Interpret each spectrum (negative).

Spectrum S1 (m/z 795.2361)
59.014 (8.3) C2H3O2-
71.014 (5.1) C3H3O2-
132.022 (3.6)
133.030 (46.0) C8H5O2-
135.045 (12.7) C8H7O2-
161.025 (100.0) C9H5O3-
179.035 (4.6) C9H7O4-
751.246 (37.9) C35H43O18- loss of CO2
752.251 (4.3)
-> Ion C36H43O20-, likely [M-H]- of C36H44O20; structure open. (p = 0.98). CE 27.5.

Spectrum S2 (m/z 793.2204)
59.014 (17.5) C2H3O2-
71.014 (28.3) C3H3O2-
89.024 (4.9) C3H5O3-
115.004 (51.9) C4H3O4-
117.035 (17.5) C8H5O-
120.082 (6.4)
122.061 (21.9)
133.014 (100.0) C4H5O5-
145.030 (70.9) C9H5O2-
237.104 (4.7)
251.119 (13.2)
277.099 (5.7)
278.106 (5.6)
292.123 (6.9)
293.130 (8.8)
372.170 (7.6)
414.183 (6.4)
418.177 (5.5)
459.181 (5.7) C28H27O6-
490.197 (8.0)
495.240 (5.2) C29H35O7-
537.251 (5.0) C31H37O8-
581.241 (14.0) C32H37O10-
613.267 (36.7)
633.219 (37.4) C31H37O14- loss of C5H4O6
645.222 (9.0)
677.248 (26.9) C33H41O15- loss of C3O5
761.305 (10.7)
-> The ion is C36H41O20-. (p = 0.92). CE 27.5.

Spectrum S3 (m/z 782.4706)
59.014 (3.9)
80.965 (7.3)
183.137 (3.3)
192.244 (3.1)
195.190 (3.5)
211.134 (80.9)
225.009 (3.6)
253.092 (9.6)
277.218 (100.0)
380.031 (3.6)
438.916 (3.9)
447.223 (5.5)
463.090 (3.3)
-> Unknown. CE 27.5.

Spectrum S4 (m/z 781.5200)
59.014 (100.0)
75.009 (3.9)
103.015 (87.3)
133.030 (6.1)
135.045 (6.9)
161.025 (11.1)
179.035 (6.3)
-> No confident match or formula. CE 27.5.

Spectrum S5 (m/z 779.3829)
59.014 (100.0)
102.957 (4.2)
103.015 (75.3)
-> Unknown. CE 27.5.

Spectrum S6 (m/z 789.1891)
59.014 (3.6)
85.029 (4.0) C4H5O2-
107.014 (4.8)
121.030 (5.5) C7H5O2-
151.004 (13.8)
161.024 (3.1)
163.004 (3.2)
178.999 (6.4)
227.035 (5.1) C13H7O4-
243.030 (14.7) C13H7O5-
254.021 (3.1)
255.030 (34.3)
271.025 (69.1)
272.031 (4.5)
299.020 (3.1)
300.028 (100.0) C15H8O7-•
301.035 (36.2) C15H9O7-
463.087 (3.2)
473.130 (3.4)
591.135 (4.6) C27H27O15- loss of C9H10O5
609.147 (19.6) C27H29O16- loss of C9H8O4
789.188 (48.0) C36H37O20- precursor
-> Ion C36H37O20-, likely [M-H]- of C36H38O20; structure open. Class: Flavonoids. (p = 0.95). CE 27.5.

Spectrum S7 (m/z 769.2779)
59.014 (78.6) C2H3O2-
69.035 (2.6)
71.014 (49.2) C3H3O2-
72.993 (2.4)
73.029 (5.5) C3H5O2-
83.014 (3.2) C4H3O2-
85.030 (15.2) C4H5O2-
87.009 (7.2) C3H3O3-
89.025 (39.0) C3H5O3-
95.014 (4.6) C5H3O2-
97.029 (4.2) C5H5O2-
101.024 (24.9) C4H5O3-
113.025 (23.6) C5H5O3-
119.035 (12.6) C4H7O4-
125.025 (13.7) C6H5O3-
131.035 (8.0) C5H7O4-
133.030 (4.0) C8H5O2-
134.037 (4.4)
143.035 (3.1)
152.049 (2.4)
161.025 (8.3) C9H5O3-
161.046 (4.2) C6H9O5-
179.035 (3.0)
179.056 (12.4) C6H11O6-
221.066 (2.7)
491.175 (5.4)
637.238 (14.0) C27H41O17- loss of C5H8O4
769.277 (100.0) C32H49O21- precursor
-> Ion C32H49O21-, likely [M-H]- of C32H50O21; structure open. Class: Organooxygen compounds. (p = 0.98). CE 27.5.

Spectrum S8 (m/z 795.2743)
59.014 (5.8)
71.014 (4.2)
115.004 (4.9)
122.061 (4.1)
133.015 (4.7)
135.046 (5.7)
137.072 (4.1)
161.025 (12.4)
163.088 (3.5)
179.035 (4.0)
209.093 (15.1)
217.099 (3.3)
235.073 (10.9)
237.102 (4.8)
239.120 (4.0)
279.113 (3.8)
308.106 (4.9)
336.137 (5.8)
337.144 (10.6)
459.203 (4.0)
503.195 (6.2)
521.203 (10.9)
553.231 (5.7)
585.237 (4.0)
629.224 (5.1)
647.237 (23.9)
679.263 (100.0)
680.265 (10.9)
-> Unknown. CE 27.5.

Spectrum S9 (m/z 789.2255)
85.030 (5.1) C4H5O2-
108.022 (67.7) C6H4O2-•
109.030 (17.3) C6H5O2-
121.030 (3.7)
133.029 (5.3) C8H5O2-
134.038 (13.3) C8H6O2-•
135.046 (7.6) C8H7O2-
149.025 (5.1) C8H5O3-
150.032 (13.0) C8H6O3-•
151.040 (4.2) C8H7O3-
152.012 (100.0) C7H4O4-•
153.020 (5.0) C7H5O4-
161.025 (5.9) C9H5O3-
165.056 (8.7) C9H9O3-
178.028 (3.5)
179.035 (5.7) C9H7O4-
193.051 (7.8) C10H9O4-
399.093 (12.2) C17H19O11-
592.145 (3.6)
789.225 (57.9) C37H41O19- precursor
-> Ion C37H41O19-, likely [M-H]- of C37H42O19; structure open. Class: Lignan glycosides. (p = 0.94). CE 27.5.
Structure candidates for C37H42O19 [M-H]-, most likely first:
- 47% COc1cc(C(O)C(CO)Oc2ccc(C=CC(=O)OCC3(O)COC(OC4C(Oc5ccc(O)c(C(=O)O)c5)OCC(O)C4O)C3O)cc2OC)ccc1O
- 4% COc1cc(C(O)C(CO)Oc2ccc(C=CC(=O)OCC3(O)COC(OC4C(Oc5ccc(C(=O)O)c(O)c5)OCC(O)C4O)C3O)cc2OC)ccc1O
- 49% something else

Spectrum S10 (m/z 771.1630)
57.035 (10.3) C3H5O-
59.014 (7.5) C2H3O2-
71.014 (6.5) C3H3O2-
85.030 (100.0) C4H5O2-
111.009 (3.6)
129.019 (10.5) C5H5O4-
133.014 (3.6)
147.030 (12.2) C5H7O5-
191.020 (58.6) C6H7O7-
209.030 (64.2) C6H9O8-
385.078 (16.7) C16H17O11-
-> The ion is C32H35O22-. Class: Organooxygen compounds. (p = 1.00). CE 27.5.
Structure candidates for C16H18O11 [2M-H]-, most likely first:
- 30% O-Feruloylgalactaric acid, COc1cc(C=CC(=O)OC(C(=O)O)C(O)C(O)C(O)C(=O)O)ccc1O
- 70% something else

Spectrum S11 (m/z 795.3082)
59.014 (9.1) C2H3O2-
71.014 (5.4) C3H3O2-
85.030 (4.9) C4H5O2-
89.025 (3.3)
99.009 (3.8)
121.030 (9.9) C7H5O2-
147.045 (3.4)
149.025 (55.9) C8H5O3-
161.025 (3.4)
164.048 (50.3) C9H8O3-•
175.004 (3.2)
179.071 (4.8) C10H11O3-
190.027 (7.1)
205.051 (8.2) C11H9O4-
223.061 (100.0) C11H11O5-
224.065 (3.6)
-> The ion is C38H51O18-. (p = 0.95). CE 27.5.

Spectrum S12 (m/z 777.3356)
59.014 (16.1) C2H3O2-
61.988 (8.3)
71.014 (11.7) C3H3O2-
115.004 (6.5) C4H3O4-
120.082 (5.9) C8H10N-
122.061 (14.9) C7H8NO-
251.119 (7.9) C16H15N2O-
264.090 (6.7)
277.099 (7.4) C17H13N2O2-
279.114 (7.0) C17H15N2O2-
285.124 (7.7) C16H17N2O3-
291.113 (10.6) C18H15N2O2-
292.122 (7.0)
293.128 (10.5) C15H19NO5-•
307.108 (12.2)
319.108 (10.4) C19H15N2O3-
351.098 (15.1) C16H17NO8-•
473.195 (12.2) C24H29N2O8-
476.218 (18.1) C27H30N3O5-
492.219 (12.8) C32H30NO4-
538.219 (19.2) C28H32N3O8-
539.267 (7.2)
583.255 (15.3)
597.273 (100.0) C34H37N4O6- loss of C6H12O6
598.274 (8.1)
615.282 (31.8)
629.261 (10.3)
661.282 (13.7) C39H39N3O7-•
-> Ion C40H49N4O12-, likely [M-H]- of C40H50N4O12; structure open. (p = 0.93). CE 27.5.

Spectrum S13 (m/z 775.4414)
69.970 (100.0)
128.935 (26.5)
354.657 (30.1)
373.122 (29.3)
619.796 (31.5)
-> Unknown. CE 27.5.

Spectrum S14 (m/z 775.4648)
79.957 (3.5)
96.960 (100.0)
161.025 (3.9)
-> Not annotated. CE 27.5.

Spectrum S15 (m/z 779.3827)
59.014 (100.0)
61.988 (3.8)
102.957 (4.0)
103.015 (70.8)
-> No confident match or formula. CE 27.5.

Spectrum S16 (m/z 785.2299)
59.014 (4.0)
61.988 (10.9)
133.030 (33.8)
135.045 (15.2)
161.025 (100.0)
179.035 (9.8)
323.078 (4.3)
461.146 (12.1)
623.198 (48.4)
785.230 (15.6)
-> Not annotated. CE 27.5.

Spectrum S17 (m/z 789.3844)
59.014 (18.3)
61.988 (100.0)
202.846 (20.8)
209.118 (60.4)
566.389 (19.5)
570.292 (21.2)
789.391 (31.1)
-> Unknown. CE 27.5.

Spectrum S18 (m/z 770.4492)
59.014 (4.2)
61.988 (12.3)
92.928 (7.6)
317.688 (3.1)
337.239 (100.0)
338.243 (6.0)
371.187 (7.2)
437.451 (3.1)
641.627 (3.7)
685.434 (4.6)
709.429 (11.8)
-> No annotation. CE 27.5.

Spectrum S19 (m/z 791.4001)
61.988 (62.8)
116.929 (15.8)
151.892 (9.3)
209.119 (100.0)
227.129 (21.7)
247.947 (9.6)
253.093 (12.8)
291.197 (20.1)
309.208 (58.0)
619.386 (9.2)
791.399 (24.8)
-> No confident match or formula. CE 27.5.

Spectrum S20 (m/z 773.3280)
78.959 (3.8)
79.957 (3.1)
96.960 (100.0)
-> No confident match or formula. CE 27.5.

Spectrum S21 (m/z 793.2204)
59.014 (17.5) C2H3O2-
71.014 (28.3) C3H3O2-
89.024 (4.9) C3H5O3-
115.004 (51.9) C4H3O4-
117.035 (17.5) C8H5O-
120.082 (6.4)
122.061 (21.9)
133.014 (100.0) C4H5O5-
145.030 (70.9) C9H5O2-
237.104 (4.7)
251.119 (13.2)
277.099 (5.7)
278.106 (5.6)
292.123 (6.9)
293.130 (8.8)
372.170 (7.6)
414.183 (6.4)
418.177 (5.5)
459.181 (5.7) C28H27O6-
490.197 (8.0)
495.240 (5.2) C29H35O7-
537.251 (5.0) C31H37O8-
581.241 (14.0) C32H37O10-
613.267 (36.7)
633.219 (37.4) C31H37O14- loss of C5H4O6
645.222 (9.0)
677.248 (26.9) C33H41O15- loss of C3O5
761.305 (10.7)
-> The ion is C36H41O20-. (p = 0.92). CE 27.5.

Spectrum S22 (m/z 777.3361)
59.014 (13.0) C2H3O2-
71.014 (7.0) C3H3O2-
116.929 (7.8)
122.061 (10.2) C7H8NO-
251.119 (9.8) C16H15N2O-
277.098 (5.5) C17H13N2O2-
291.115 (8.0)
292.121 (4.6)
293.130 (10.3) C18H17N2O2-
319.110 (11.3) C19H15N2O3-
351.136 (5.4) C20H19N2O4-
352.143 (5.0)
370.120 (5.5) C22H16N3O3-
384.133 (5.6)
385.141 (6.1) C20H21N2O6-
414.182 (5.3) C25H24N3O3-
426.146 (5.9) C25H20N3O4-
473.197 (13.4) C29H29O6-
474.199 (4.9)
476.219 (21.8) C27H30N3O5-
492.213 (6.7) C27H30N3O6-
497.255 (7.1) C29H37O7-
539.270 (4.9) C37H35N2O2-
565.245 (5.1)
583.255 (8.7)
597.272 (100.0) C34H37N4O6- loss of C6H12O6
598.276 (11.7)
615.282 (23.1)
-> Ion C40H49N4O12-, likely [M-H]- of C40H50N4O12; structure open. (p = 0.95). CE 27.5.

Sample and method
Source given for the study: Leonurus japonicus
Instrument: Q Exactive
Dataset: Reference metabolome of Leonurus japonicus, several tissues, redundant spectra removed
